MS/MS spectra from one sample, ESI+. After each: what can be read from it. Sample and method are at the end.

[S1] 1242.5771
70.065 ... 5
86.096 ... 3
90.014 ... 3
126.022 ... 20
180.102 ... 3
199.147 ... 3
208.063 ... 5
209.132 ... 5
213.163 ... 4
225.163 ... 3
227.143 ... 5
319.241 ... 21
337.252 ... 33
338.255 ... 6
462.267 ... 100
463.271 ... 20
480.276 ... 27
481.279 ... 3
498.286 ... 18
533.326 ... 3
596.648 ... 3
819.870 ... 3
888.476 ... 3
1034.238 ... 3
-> Unknown. tR 3.1 min.

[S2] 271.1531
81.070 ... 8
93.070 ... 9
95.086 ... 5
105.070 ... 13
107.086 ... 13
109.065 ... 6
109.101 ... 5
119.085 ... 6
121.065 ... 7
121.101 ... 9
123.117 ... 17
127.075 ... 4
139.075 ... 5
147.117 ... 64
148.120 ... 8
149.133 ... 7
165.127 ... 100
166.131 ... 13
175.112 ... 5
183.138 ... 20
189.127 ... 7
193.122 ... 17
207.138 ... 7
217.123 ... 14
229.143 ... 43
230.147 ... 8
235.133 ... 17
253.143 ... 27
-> Ion formula C14H23O5+; adduct and structure open. Confidence 1.00. tR 3.2 min.
Peak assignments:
81.070: C6H9+
93.070: C7H9+
95.086: C7H11+
105.070: C8H9+
107.086: C8H11+
109.065: C7H9O+
109.101: C8H13+
119.085: C9H11+
121.065: C8H9O+
123.117: C9H15+
127.075: C7H11O2+
139.075: C8H11O2+
147.117: C11H15+
149.133: C11H17+
165.127: C11H17O+
175.112: C12H15O+ (C2H8O4 lost)
183.138: C11H19O2+ (C3H4O3 lost)
189.127: C13H17O+ (CH6O4 lost)
193.122: C12H17O2+ (C2H6O3 lost)
207.138: C13H19O2+ (CH2O2 + H2O lost)
217.123: C14H17O2+ (3 H2O lost)
229.143: C12H21O4+ (C2H2O lost)
235.133: C14H19O3+ (2 H2O lost)
253.143: C14H21O4+ (H2O lost)

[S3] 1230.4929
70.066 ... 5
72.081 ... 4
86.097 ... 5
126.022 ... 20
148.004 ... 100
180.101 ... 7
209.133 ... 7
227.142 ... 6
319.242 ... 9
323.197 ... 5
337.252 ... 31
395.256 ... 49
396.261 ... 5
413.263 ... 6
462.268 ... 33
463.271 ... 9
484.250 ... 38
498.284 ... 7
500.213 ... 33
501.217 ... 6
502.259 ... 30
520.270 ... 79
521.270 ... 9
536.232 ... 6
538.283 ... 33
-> Unknown. tR 3.1 min.

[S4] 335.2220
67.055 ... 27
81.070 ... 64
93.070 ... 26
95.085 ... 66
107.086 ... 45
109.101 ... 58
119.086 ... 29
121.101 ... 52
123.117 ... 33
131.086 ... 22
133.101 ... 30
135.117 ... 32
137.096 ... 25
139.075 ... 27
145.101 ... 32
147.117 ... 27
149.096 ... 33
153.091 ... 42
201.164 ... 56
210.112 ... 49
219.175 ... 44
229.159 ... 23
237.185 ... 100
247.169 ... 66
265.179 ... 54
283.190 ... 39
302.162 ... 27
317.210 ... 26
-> The ion is best explained as C20H31O4+. tR 3.2 min.
Peak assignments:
67.055: C5H7+
81.070: C6H9+
93.070: C7H9+
95.085: C7H11+
107.086: C8H11+
109.101: C8H13+
119.086: C9H11+
123.117: C9H15+
131.086: C10H11+
135.117: C10H15+
137.096: C9H13O+
139.075: C8H11O2+
145.101: C11H13+
147.117: C11H15+
149.096: C10H13O+
153.091: C9H13O2+
201.164: C15H21+
219.175: C15H23O+
229.159: C16H21O+
237.185: C15H25O2+ (C5H6O2 lost)
247.169: C16H23O2+ (C4H8O2 lost)
265.179: C16H25O3+ (C4H6O lost)
283.190: C16H27O4+ (C4H4 lost)
317.210: C20H29O3+ (H2O lost)

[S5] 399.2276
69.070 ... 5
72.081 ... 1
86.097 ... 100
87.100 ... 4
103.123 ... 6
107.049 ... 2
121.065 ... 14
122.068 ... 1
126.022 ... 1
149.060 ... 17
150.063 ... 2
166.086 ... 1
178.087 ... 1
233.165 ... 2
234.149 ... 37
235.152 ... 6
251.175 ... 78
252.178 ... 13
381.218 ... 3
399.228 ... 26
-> Ion C23H31N2O4+, likely [M+H]+ of C23H30N2O4; structure open. Confidence 0.99. tR 3.1 min.
Peak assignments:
69.070: C5H9+
86.097: C5H12N+
103.123: C5H15N2+
121.065: C8H9O+
149.060: C9H9O2+
234.149: C14H20NO2+
251.175: C14H23N2O2+
399.228: C23H31N2O4+ (precursor)

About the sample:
Source: Mus musculus
Instrument: Q Exactive
Study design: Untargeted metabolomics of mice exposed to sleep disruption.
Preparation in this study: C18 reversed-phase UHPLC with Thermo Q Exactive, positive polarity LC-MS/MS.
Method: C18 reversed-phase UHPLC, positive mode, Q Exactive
Strain: C57BL/6N
Treatment: sleep disruption (group not specified)
Data set: ONR MouseStudy
MassIVE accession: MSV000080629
